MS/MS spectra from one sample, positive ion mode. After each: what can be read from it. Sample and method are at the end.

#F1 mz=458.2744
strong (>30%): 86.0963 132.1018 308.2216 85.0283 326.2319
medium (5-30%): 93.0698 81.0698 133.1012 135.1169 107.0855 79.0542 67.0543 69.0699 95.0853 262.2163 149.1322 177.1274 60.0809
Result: Ion formula C23H40NO8+; adduct and structure open. Class: Carboxylic acids and derivatives. (p = 0.98). RT = 325 s.
Peak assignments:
60.0809 C3H10N+
67.0543 C5H7+
69.0699 C5H9+
79.0542 C6H7+
81.0698 C6H9+
85.0283 C4H5O2+
86.0963 C5H12N+
93.0698 C7H9+
95.0853 C7H11+
107.0855 C8H11+
132.1018 C6H14NO2+
133.1012 C10H13+
135.1169 C10H15+
149.1322 C11H17+
177.1274 C12H17O+
262.2163 C17H28NO+
308.2216 C18H30NO3+
326.2319 C18H32NO4+

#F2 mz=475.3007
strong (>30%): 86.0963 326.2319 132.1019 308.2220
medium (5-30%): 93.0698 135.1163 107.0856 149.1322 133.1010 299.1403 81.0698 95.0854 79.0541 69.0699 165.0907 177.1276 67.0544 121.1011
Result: Ion C23H43N2O8+, likely [M+NH4]+ of C23H39NO8; structure open. Class: Carboxylic acids and derivatives. (p = 0.91). RT = 325 s.
Structure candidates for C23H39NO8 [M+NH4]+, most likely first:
10% CCC=CCC1C(CC(=O)NC(C(=O)O)C(C)CC)CCC1OC1OCC(O)C(O)C1O (in silico)
90% none of these
Peak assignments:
67.0544 C5H7+
69.0699 C5H9+
79.0541 C6H7+
81.0698 C6H9+
86.0963 C5H12N+
93.0698 C7H9+
95.0854 C7H11+
107.0856 C8H11+
121.1011 C9H13+
132.1019 C6H14NO2+
133.1010 C10H13+
135.1163 C10H15+
149.1322 C11H17+
165.0907 C10H13O2+
177.1276 C12H17O+
308.2220 C18H30NO3+
326.2319 C18H32NO4+

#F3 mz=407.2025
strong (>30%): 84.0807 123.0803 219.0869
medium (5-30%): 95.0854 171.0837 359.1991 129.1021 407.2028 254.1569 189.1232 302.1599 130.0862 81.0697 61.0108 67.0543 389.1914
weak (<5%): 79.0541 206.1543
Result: Ion C18H35N2O4S2+, likely [M+H]+ of C18H34N2O4S2; structure open. Class: Carboxylic acids and derivatives. (p = 0.93). RT = 325 s.
Structure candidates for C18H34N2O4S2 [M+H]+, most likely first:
12% CSCCC(CCCCC(=O)NCCCCC(NC(C)=O)C(=O)O)SC (in silico)
88% none of these
Peak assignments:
61.0108 C2H5S+
67.0543 C5H7+
79.0541 C6H7+
81.0697 C6H9+
84.0807 C5H10N+
95.0854 C7H11+
123.0803 C8H11O+
129.1021 C6H13N2O+
130.0862 C6H12NO2+
171.0837 C9H15OS+
189.1232 C8H17N2O3+
206.1543 C13H20NO+
219.0869 C10H19OS2+
254.1569 C14H24NOS+
302.1599 C15H28NOS2+
359.1991 C17H31N2O4S+ (CH4S lost)
389.1914 C18H33N2O3S2+ (H2O lost)
407.2028 C18H35N2O4S2+ precursor

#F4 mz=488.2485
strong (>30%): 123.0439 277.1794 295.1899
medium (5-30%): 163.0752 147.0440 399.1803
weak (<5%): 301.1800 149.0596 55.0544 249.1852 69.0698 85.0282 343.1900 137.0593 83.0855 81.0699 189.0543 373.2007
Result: Ion C23H38NO10+, likely [M+NH4]+ of C23H34O10; structure open. (p = 1.00). RT = 326 s.
Structure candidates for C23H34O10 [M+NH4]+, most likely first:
11% O=C(O)CCCCCCCCCCc1cc(O)cc(OC2OC(C(=O)O)C(O)C(O)C2O)c1 (in silico)
89% none of these
Peak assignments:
55.0544 C4H7+
69.0698 C5H9+
123.0439 C7H7O2+
147.0440 C9H7O2+
149.0596 C9H9O2+
163.0752 C10H11O2+
249.1852 C16H25O2+
277.1794 C17H25O3+
295.1899 C17H27O4+
399.1803 C23H27O6+ (H11NO4 lost)

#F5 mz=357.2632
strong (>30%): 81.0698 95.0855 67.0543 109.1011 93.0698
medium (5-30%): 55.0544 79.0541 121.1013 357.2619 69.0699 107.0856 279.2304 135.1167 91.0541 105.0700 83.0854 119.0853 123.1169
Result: Ion formula C20H37O5+; adduct and structure open. (p = 1.00). RT = 333 s.
Peak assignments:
55.0544 C4H7+
67.0543 C5H7+
69.0699 C5H9+
79.0541 C6H7+
81.0698 C6H9+
83.0854 C6H11+
91.0541 C7H7+
93.0698 C7H9+
95.0855 C7H11+
105.0700 C8H9+
107.0856 C8H11+
109.1011 C8H13+
119.0853 C9H11+
121.1013 C9H13+
123.1169 C9H15+
135.1167 C10H15+
357.2619 C20H37O5+ precursor

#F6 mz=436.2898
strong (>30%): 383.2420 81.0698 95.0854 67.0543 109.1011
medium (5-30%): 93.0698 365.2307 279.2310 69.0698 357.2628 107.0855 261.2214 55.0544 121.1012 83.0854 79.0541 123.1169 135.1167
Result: Ion C21H42NO8+, likely [M+NH4]+ of C21H38O8; structure open. (p = 0.92). RT = 333 s.
Peak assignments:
55.0544 C4H7+
67.0543 C5H7+
69.0698 C5H9+
79.0541 C6H7+
81.0698 C6H9+
83.0854 C6H11+
93.0698 C7H9+
95.0854 C7H11+
107.0855 C8H11+
109.1011 C8H13+
121.1012 C9H13+
123.1169 C9H15+
135.1167 C10H15+
261.2214 C18H29O+
279.2310 C18H31O2+
357.2628 C20H37O5+ (CH5NO3 lost)
365.2307 C21H33O5+ (H9NO3 lost)
383.2420 C21H35O6+ (2 H2O + NH3 lost)

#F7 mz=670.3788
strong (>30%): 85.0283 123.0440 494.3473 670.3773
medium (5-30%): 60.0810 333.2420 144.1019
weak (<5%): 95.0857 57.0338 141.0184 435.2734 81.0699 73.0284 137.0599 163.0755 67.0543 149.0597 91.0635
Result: Ion C34H56NO12+, likely [M+H]+ of C34H55NO12; structure open. Class: Fatty Acyls. (p = 0.92). RT = 336 s.
Structure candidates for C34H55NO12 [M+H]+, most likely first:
22% C[N+](C)(C)CC(CC(=O)[O-])OC(=O)CCCCCCCCCCCCCCc1cc(O)cc(OC2OC(C(=O)O)C(O)C(O)C2O)c1 (in silico)
78% none of these
Peak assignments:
57.0338 C3H5O+
60.0810 C3H10N+
85.0283 C4H5O2+
95.0857 C7H11+
123.0440 C7H7O2+
144.1019 C7H14NO2+
333.2420 C21H33O3+
494.3473 C28H48NO6+
670.3773 C34H56NO12+ precursor

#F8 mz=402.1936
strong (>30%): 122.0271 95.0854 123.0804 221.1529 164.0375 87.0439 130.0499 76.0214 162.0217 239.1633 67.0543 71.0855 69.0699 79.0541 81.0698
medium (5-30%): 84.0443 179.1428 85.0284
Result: Ion formula C19H32NO6S+; adduct and structure open. Class: Carboxylic acids and derivatives. (p = 0.94). RT = 338 s.
Peak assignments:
67.0543 C5H7+
69.0699 C5H9+
71.0855 C5H11+
76.0214 C2H6NS+
79.0541 C6H7+
81.0698 C6H9+
84.0443 C4H6NO+
85.0284 C4H5O2+
87.0439 C4H7O2+
95.0854 C7H11+
122.0271 C3H8NO2S+
123.0804 C8H11O+
130.0499 C5H8NO3+
162.0217 C5H8NO3S+
164.0375 C5H10NO3S+
179.1428 C12H19O+
221.1529 C14H21O2+
239.1633 C14H23O3+

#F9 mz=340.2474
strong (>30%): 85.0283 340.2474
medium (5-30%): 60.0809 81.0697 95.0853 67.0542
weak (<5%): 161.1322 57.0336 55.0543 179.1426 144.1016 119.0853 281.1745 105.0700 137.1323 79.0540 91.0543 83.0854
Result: [M+H]+ of CAR 12:2, C19H33NO4 (rule-based lipid annotation). RT = 338 s.
Peak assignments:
60.0809 C3H10N+
67.0542 C5H7+
81.0697 C6H9+
85.0283 C4H5O2+
95.0853 C7H11+
340.2474 C19H34NO4+ precursor

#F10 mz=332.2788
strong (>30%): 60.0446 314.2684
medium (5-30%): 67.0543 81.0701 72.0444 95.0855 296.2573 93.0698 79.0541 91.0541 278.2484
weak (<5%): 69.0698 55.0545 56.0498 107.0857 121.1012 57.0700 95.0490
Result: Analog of Cer 20:0;O3; mass difference -28.0313, -C2H4. Likely C18H37NO4, observed as [M+H]+. The link is tentative. RT = 339 s.
Peak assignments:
55.0545 C4H7+
56.0498 C3H6N+
57.0700 C4H9+
60.0446 C2H6NO+
67.0543 C5H7+
69.0698 C5H9+
72.0444 C3H6NO+
79.0541 C6H7+
81.0701 C6H9+
91.0541 C7H7+
93.0698 C7H9+
95.0855 C7H11+
107.0857 C8H11+
121.1012 C9H13+
278.2484 C18H32NO+ (3 H2O lost)
296.2573 C18H34NO2+ (2 H2O lost)
314.2684 C18H36NO3+ (H2O lost)

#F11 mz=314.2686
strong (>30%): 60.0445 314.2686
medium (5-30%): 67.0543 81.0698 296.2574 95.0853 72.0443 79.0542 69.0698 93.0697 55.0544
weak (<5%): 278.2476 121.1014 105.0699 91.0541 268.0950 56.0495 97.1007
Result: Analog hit: 3-hydroxyhexadecanoyl glycine | CCCCCCCCCCCCCC(O)CC(=O)NCC(=O)O | [M+H]+ | delta -15.9949 | -O. Likely C18H35NO3, observed as [M+H]+. Treat the relationship as a lead only. Co-elutes with F10, which gives this ion as a fragment: possibly formed in the source. RT = 339 s.
Peak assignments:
55.0544 C4H7+
60.0445 C2H6NO+
67.0543 C5H7+
69.0698 C5H9+
79.0542 C6H7+
81.0698 C6H9+
93.0697 C7H9+
95.0853 C7H11+
97.1007 C7H13+
121.1014 C9H13+
296.2574 C18H34NO2+ (H2O lost)
314.2686 C18H36NO3+ precursor

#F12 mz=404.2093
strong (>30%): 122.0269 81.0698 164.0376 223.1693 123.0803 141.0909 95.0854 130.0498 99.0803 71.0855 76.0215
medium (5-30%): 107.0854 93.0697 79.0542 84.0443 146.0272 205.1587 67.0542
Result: Ion C19H34NO6S+, likely [M+H]+ of C19H33NO6S; structure open. Class: Carboxylic acids and derivatives. (p = 0.83). RT = 343 s.
Peak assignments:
67.0542 C5H7+
71.0855 C5H11+
76.0215 C2H6NS+
79.0542 C6H7+
81.0698 C6H9+
84.0443 C4H6NO+
93.0697 C7H9+
95.0854 C7H11+
99.0803 C6H11O+
107.0854 C8H11+
122.0269 C3H8NO2S+
123.0803 C8H11O+
130.0498 C5H8NO3+
141.0909 C8H13O2+
146.0272 C5H8NO2S+
164.0376 C5H10NO3S+
205.1587 C14H21O+
223.1693 C14H23O2+

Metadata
Species: Mus musculus
Acquired on: Q Exactive
Material: cecum
Extract: 70% methanol
Data set: BAAT knockout mouse metabolome
